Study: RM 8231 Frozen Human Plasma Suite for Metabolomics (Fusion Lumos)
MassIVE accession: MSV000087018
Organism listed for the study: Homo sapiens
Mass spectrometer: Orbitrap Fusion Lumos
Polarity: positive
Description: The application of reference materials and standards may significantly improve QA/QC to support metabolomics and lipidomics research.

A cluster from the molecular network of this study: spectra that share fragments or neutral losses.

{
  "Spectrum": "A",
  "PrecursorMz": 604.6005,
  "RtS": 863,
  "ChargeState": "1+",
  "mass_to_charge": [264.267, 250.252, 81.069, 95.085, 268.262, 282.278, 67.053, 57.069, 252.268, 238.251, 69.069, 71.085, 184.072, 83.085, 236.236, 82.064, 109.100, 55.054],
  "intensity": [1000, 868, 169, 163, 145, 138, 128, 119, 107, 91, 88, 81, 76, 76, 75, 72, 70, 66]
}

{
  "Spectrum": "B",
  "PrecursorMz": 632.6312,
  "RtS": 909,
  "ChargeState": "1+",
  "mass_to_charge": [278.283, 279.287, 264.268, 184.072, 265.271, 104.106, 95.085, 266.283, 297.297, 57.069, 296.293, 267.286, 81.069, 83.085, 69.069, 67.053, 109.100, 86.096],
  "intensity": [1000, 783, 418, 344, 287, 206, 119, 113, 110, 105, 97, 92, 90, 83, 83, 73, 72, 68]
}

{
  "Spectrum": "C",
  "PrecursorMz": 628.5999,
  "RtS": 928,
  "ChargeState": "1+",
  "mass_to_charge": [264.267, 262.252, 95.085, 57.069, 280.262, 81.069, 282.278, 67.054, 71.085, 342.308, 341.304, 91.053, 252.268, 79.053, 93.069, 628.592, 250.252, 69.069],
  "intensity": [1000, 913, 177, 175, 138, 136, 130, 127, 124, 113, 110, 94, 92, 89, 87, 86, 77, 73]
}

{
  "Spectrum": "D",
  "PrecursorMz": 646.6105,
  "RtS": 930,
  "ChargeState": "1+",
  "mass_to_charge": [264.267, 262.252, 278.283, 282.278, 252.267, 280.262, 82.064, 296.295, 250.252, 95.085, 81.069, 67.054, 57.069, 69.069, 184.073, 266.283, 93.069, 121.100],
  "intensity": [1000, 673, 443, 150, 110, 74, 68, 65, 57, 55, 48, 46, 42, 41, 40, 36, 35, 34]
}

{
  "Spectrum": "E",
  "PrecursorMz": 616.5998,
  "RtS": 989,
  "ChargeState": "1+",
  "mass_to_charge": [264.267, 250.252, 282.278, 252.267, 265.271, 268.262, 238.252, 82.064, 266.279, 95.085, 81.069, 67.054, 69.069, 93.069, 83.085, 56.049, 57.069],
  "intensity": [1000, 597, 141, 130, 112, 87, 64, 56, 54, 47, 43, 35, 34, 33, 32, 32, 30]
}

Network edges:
A to E: +11.999, +C
A to B: +28.031, +C2H4
E to C: +12.000, +C
C to D: +18.011, +H2O

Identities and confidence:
A: Lipid: Cer 40:1;O2 (C40H79NO3, [M+H-H2O]+).
E: ceramide; Cer 41:2;O2; C41H79NO3; [M+H-H2O]+.
B: Lipid: Cer 42:1;O2 (C42H83NO3, [M+H-H2O]+).
C: ceramide; Cer 42:3;O2; C42H79NO3; [M+H-H2O]+.
D: Level 3: Cer 42:3;O2 | C42H79NO3 | [M+H]+.
